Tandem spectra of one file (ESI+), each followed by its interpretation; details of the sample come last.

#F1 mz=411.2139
411.2137 100 precursor
271.1667 45 C16H24NaO2+
163.0364 16 C7H8NaO3+
269.1899 9 C19H25O+
147.1167 8 C11H15+
351.1927 6 C21H28NaO3+ loss of C2H4O2
105.0699 6 C8H9+
83.0103 5 C2H4NaO2+
272.1701 5
214.1072 3
85.0648 2 C5H9O+
Assignment: Ion C23H32NaO5+, likely [M+Na]+ of C23H32O5; structure open. Retention time: 378 s.
Candidates for C23H32O5 [M+Na]+, with the chance of each: Tricycloalternarene b, CC(=O)OCC(C)=CCCC(C)C1=CCC2(C)OC3=C(CC12)C(=O)C(O)CC3 0.11 | none of these 0.89

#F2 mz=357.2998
265.2526 100 C18H33O+ loss of C3H8O3
121.1012 83 C9H13+
339.2890 80 C21H39O3+ loss of H2O
247.2421 79 C18H31+
135.1169 68 C10H15+
95.0855 67 C7H11+
81.0699 61 C6H9+
83.0855 56 C6H11+
69.0700 51 C5H9+
97.1012 46 C7H13+
109.1012 45 C8H13+
149.1325 36 C11H17+
67.0544 34 C5H7+
57.0702 28 C4H9+
107.0855 26 C8H11+
93.0699 23 C7H9+
71.0856 22 C5H11+
111.1168 20 C8H15+
123.1168 20 C9H15+
55.0546 18 C4H7+
97.0649 17 C6H9O+
163.1481 16 C12H19+
85.1012 13 C6H13+
357.2995 13 precursor
340.2926 12
165.1636 12 C12H21+
79.0543 11 C6H7+
151.1482 11 C11H19+
266.2563 11
111.0804 11 C7H11O+
137.1324 10 C10H17+
177.1637 10 C13H21+
191.1067 10
57.0338 9 C3H5O+
248.2455 9
283.2636 9 C18H35O2+ loss of C3H6O2
Assignment: MG 18:1, C21H40O4, [M+H]+ (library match). Belongs to monoacylglycerol. Retention time: 383 s.

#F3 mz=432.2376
432.2377 100 precursor
102.0550 43 C4H8NO2+
414.2272 43 C24H32NO5+ loss of H2O
295.1690 40 C20H23O2+
271.2057 37 C19H27O+
287.2005 34 C19H27O2+
277.1586 34
313.1796 29 C20H25O3+
120.0655 26 C4H10NO3+
413.2997 23
386.2324 22 C23H32NO4+ loss of CH2O2
253.1951 21 C19H25+
267.1744 21 C19H23O+
74.0601 18 C3H8NO+
396.2168 17 C24H30NO4+ loss of 2 H2O
392.0663 15
105.0699 15 C8H9+
119.0855 14 C9H11+
227.1793 12 C17H23+
272.2089 12
107.0855 11 C8H11+
161.1324 11 C12H17+
214.1075 10 C10H16NO4+
81.0699 10 C6H9+
56.0498 10 C3H6N+
157.1012 10 C12H13+
211.1117 9 C15H15O+
249.1636 9 C19H21+
414.3044 9
95.0492 9 C6H7O+
269.1901 9 C19H25O+
159.1169 8 C12H15+
215.1107 8
147.1168 8 C11H15+
415.2306 8
109.1012 8 C8H13+
Assignment: The ion is C24H34NO6+. Retention time: 374 s.

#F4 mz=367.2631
367.2628 100 precursor
349.2524 34 C25H33O+ loss of H2O
213.1274 17 C15H17O+
95.0855 9 C7H11+
135.1168 7 C10H15+
107.0855 7 C8H11+
231.1379 6 C15H19O2+
350.2556 6
185.1325 6 C14H17+
109.1012 5 C8H13+
163.1480 5 C12H19+
339.2678 5 C24H35O+ loss of CO
321.2565 5
119.0855 5 C9H11+
81.0699 4 C6H9+
149.1324 4 C11H17+
121.1012 4 C9H13+
159.1167 4 C12H15+
93.0699 4 C7H9+
147.1168 4 C11H15+
201.1637 4 C15H21+
133.1012 3 C10H13+
157.1011 3 C12H13+
161.1323 3 C12H17+
215.1791 3 C16H23+
199.1146 3
173.1324 3 C13H17+
175.1480 3 C13H19+
145.1010 3 C11H13+
105.0699 3 C8H9+
199.1482 2 C15H19+
171.1167 2 C13H15+
203.1794 2 C15H23+
203.1431 2 C14H19O+
253.1590 2 C18H21O+
189.1640 2 C14H21+
Assignment: The ion is C25H35O2+. Likely class: Prenol lipids. Retention time: 375 s.

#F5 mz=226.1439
184.0968 100 C9H14NO3+ loss of C3H6
226.1436 55 precursor
185.1003 27
139.0754 14 C8H11O2+ loss of C4H9NO
167.0702 11 C9H11O3+ loss of C3H9N
181.1222 10 C11H17O2+ loss of CH3NO
208.1331 10 C12H18NO2+ loss of H2O
125.0597 9 C7H9O2+
71.0491 5 C4H7O+
209.1171 5 C12H17O3+ loss of NH3
Assignment: The ion is C12H20NO3+. Retention time: 381 s.

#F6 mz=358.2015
191.1067 100 C12H15O2+
272.0806 35
177.0883 20
161.0961 20 C11H13O+
295.0964 15
135.0804 14 C9H11O+
247.0601 12
290.0913 11
207.0991 10
159.1169 8 C12H15+
192.1103 7
358.1996 6 precursor
317.0807 5
214.1070 5 C10H16NO4+
318.1143 5
81.0699 5 C6H9+
254.0697 4
Assignment: Bisphenol A diglycidyl ether, CC(C)(c1ccc(OCC2CO2)cc1)c1ccc(OCC2CO2)cc1 or a close isomer (C21H24O4, [M+NH4]+). Retention time: 375 s.
Candidates for C21H24O4 [M+NH4]+, with the chance of each: Bisphenol A diglycidyl ether, CC(C)(c1ccc(OCC2CO2)cc1)c1ccc(OCC2CO2)cc1 0.48 | CC(C)(c1ccc(O)c(CC2CO2)c1)c1ccc(O)c(CC2CO2)c1 0.07 | CC(C)(c1ccc(OCC2CO2)cc1)c1ccc(OC2COC2)cc1 0.03 | none of these 0.42

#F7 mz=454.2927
313.2736 100 C19H37O3+
62.0603 20 C2H8NO+
314.2772 14
282.2793 10 C18H36NO+
57.0702 8 C4H9+
71.0856 8 C5H11+
95.0855 6 C7H11+
380.1828 6
85.1012 5 C6H13+
155.0103 5 C3H8O5P+
81.0699 5 C6H9+
109.1012 5 C8H13+
83.0855 5 C6H11+
69.0700 4 C5H9+
393.2403 4 C19H38O6P+ loss of C2H7NO
Assignment: [M+H]+ of LPE 16:0, C21H44NO7P (rule-based lipid annotation). Retention time: 384 s.

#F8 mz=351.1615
351.1608 100 precursor
333.1508 84 C20H18FN4+ loss of H2O
331.1353 17
277.2162 15
137.0961 13 C9H13O+
334.1547 11
279.1049 10 C16H12FN4+ loss of C4H8O
151.1118 9 C10H15O+
81.0699 9 C6H9+
67.0544 8 C5H7+
334.2010 8
95.0855 7 C7H11+
93.0699 6 C7H9+
198.1124 6
109.1012 6 C8H13+
107.0855 6 C8H11+
329.1203 5
283.1152 5
69.0700 5 C5H9+
119.0855 5 C9H11+
135.1168 4 C10H15+
133.1014 4
161.1325 4 C12H17+
95.0491 4 C6H7O+
154.0499 4
179.1430 4
281.0994 4
99.0804 4 C6H11O+
71.0856 4 C5H11+
105.0699 4 C8H9+
79.0543 4 C6H7+
121.1012 4 C9H13+
Assignment: Formula only (level 4): ion C20H20FN4O+; adduct uncertain. Retention time: 379 s.

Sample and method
Source: Alternaria
MS platform: Q Exactive
Study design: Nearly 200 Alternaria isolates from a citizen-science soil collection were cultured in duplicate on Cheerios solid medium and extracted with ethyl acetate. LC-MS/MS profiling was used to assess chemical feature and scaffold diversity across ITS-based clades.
Time: 3 weeks
Extract: ethyl acetate
Method: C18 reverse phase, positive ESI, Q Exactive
Material: fungal culture extract
Data set: Chemical and Genetic Fungal Diversity
Repository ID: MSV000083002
